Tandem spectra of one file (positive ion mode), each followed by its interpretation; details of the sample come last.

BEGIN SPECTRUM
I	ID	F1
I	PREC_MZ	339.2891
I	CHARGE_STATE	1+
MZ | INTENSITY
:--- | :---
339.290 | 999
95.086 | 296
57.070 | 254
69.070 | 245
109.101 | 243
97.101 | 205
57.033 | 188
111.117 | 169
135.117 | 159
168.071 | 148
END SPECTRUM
The ion is C21H39O3+. May be an in-source fragment. Estimated probability 0.99. It comes off at 17.0 min. Collision energy 30.
Peaks:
  57.033 C3H5O+
  57.070 C4H9+
  69.070 C5H9+
  95.086 C7H11+
  97.101 C7H13+
  109.101 C8H13+
  111.117 C8H15+
  135.117 C10H15+
  339.290 C21H39O3+ precursor

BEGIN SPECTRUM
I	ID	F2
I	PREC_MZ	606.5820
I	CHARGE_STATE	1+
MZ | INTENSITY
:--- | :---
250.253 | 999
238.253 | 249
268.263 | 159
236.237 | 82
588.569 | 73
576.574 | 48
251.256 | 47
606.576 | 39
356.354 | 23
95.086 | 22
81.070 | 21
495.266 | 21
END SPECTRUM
[M+H]+ of Cer 39:2;O2, C39H75NO3. Estimated probability 0.95. It comes off at 17.0 min. Collision energy 30.
Peaks:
  236.237 C16H30N+
  238.253 C16H32N+
  250.253 C17H32N+
  268.263 C17H34NO+
  588.569 C39H74NO2+ (loss of H2O)
  606.576 C39H76NO3+ precursor

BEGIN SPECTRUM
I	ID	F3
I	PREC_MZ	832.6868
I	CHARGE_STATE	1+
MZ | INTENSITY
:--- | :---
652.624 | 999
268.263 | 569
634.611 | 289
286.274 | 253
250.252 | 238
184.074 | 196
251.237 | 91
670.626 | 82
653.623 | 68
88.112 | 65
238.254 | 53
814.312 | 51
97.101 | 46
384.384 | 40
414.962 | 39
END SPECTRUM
Ion C47H94NO10+, likely [M+H]+ of C47H93NO10; structure open. Estimated probability 0.99. It comes off at 17.0 min. Collision energy 30.
Peaks:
  88.112 C5H14N+
  97.101 C7H13+
  184.074 C9H12O4+•
  250.252 C17H32N+
  251.237 C17H31O+
  268.263 C17H34NO+
  286.274 C17H36NO2+
  634.611 C41H80NO3+ (loss of C6H14O7)
  652.624 C41H82NO4+ (loss of C6H12O6)
  653.623 C45H81O2+ (loss of C2H13NO8)

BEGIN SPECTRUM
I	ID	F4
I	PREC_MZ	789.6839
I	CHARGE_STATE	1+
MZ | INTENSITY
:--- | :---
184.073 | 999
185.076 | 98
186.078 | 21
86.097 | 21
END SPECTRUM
[M+H]+ of SM 40:0;O2, C45H93N2O6P. Estimated probability 1.00. It comes off at 17.0 min. Collision energy 30.
Peaks:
  184.073 C5H15NO4P+

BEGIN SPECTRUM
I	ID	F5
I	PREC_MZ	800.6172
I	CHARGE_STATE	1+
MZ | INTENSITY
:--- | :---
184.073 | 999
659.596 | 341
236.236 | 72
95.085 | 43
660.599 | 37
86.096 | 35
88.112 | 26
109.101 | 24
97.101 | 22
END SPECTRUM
The ion is C45H87NO8P+. Estimated probability 0.98. It comes off at 17.0 min. Collision energy 30.
Peaks:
  95.085 C7H11+
  184.073 C5H15NO4P+
  236.236 C16H30N+
  659.596 C43H79O4+ (loss of C2H8NO4P)

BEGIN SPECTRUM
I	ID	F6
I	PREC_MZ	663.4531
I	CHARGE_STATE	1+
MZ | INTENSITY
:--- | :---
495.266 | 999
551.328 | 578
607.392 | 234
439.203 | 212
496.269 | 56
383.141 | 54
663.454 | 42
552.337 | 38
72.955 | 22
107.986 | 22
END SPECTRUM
Level 2: Tris(2,4-di-tert-butylphenyl)phosphate | C42H63O4P | [M+H]+ | CC(C)(C)c1ccc(OP(=O)(Oc2ccc(C(C)(C)C)cc2C(C)(C)C)Oc2ccc(C(C)(C)C)cc2C(C)(C)C)c(C(C)(C)C)c1. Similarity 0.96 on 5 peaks. It comes off at 17.0 min. Collision energy 30.
Peaks:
  383.141 C22H24O4P+
  439.203 C26H32O4P+
  495.266 C30H40O4P+ (loss of C12H24)
  551.328 C34H48O4P+ (loss of C8H16)
  663.454 C42H64O4P+ precursor

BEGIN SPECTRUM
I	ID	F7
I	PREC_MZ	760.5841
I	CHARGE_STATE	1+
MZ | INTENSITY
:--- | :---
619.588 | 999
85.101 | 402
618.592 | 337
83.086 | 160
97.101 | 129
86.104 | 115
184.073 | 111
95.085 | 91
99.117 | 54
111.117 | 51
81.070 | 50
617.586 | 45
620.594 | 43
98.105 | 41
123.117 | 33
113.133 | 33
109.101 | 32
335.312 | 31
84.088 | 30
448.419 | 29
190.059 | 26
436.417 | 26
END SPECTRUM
The ion is C42H83NO8P+. Estimated probability 0.96. It comes off at 17.0 min. Collision energy 30.
Peaks:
  81.070 C6H9+
  83.086 C6H11+
  85.101 C6H13+
  95.085 C7H11+
  97.101 C7H13+
  99.117 C7H15+
  111.117 C8H15+
  184.073 C5H15NO4P+
  617.586 C41H77O3+ (loss of CH6NO5P)

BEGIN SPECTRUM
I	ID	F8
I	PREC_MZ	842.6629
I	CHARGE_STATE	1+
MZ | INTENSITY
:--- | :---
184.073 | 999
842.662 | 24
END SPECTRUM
Ion C48H93NO8P+, likely [M+H]+ of C48H92NO8P; structure open. Estimated probability 0.99. It comes off at 17.0 min. Collision energy 30.
Peaks:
  184.073 C5H15NO4P+
  842.662 C48H93NO8P+ precursor

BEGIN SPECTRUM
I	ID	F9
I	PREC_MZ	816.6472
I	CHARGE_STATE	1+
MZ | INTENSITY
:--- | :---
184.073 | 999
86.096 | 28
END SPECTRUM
Ion C46H91NO8P+, likely [M+H]+ of C46H90NO8P; structure open. Estimated probability 1.00. It comes off at 17.0 min. Collision energy 30.
Peaks:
  184.073 C5H15NO4P+

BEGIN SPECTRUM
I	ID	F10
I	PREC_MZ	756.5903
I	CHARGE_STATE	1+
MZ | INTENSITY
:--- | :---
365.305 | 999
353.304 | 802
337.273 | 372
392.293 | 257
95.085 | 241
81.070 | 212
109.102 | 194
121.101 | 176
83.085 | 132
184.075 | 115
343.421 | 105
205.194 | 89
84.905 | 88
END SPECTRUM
Ion C43H83NO7P+, likely [M+H]+ of C43H82NO7P; structure open. Likely class: Glycerophospholipids. Estimated probability 0.95. It comes off at 17.0 min. Collision energy 30.
Peaks:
  81.070 C6H9+
  83.085 C6H11+
  95.085 C7H11+
  109.102 C8H13+
  121.101 C9H13+
  184.075 C12H10NO+
  205.194 C15H25+
  337.273 C21H37O3+
  353.304 C22H41O3+
  365.305 C23H41O3+
  392.293 C27H38NO+

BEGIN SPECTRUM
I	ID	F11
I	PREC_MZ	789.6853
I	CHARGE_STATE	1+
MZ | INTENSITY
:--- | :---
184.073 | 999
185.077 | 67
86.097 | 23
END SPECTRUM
[M+H]+ of SM 40:0;O2, C45H93N2O6P (rule-based lipid annotation). It comes off at 17.0 min. Collision energy 30.
Peaks:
  184.073 C5H15NO4P+

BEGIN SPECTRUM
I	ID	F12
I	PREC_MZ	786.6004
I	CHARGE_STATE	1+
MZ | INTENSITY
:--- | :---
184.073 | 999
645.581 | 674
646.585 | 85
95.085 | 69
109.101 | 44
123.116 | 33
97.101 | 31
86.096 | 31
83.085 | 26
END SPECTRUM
The ion is C44H85NO8P+. Estimated probability 1.00. It comes off at 17.0 min. Collision energy 30.
Peaks:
  95.085 C7H11+
  109.101 C8H13+
  184.073 C5H15NO4P+
  645.581 C42H77O4+ (loss of C2H8NO4P)

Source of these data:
Species: Caenorhabditis elegans
Acquired on: Thermo Orbitrap ID-X Tribrid
Material: whole worms (day 1 adults)
Medium: NGM plates with OP50, 51 mM NaCl
Genotype: wild type
Time: day 1 adult
Method: positive mode lipidomics, C18
Sample: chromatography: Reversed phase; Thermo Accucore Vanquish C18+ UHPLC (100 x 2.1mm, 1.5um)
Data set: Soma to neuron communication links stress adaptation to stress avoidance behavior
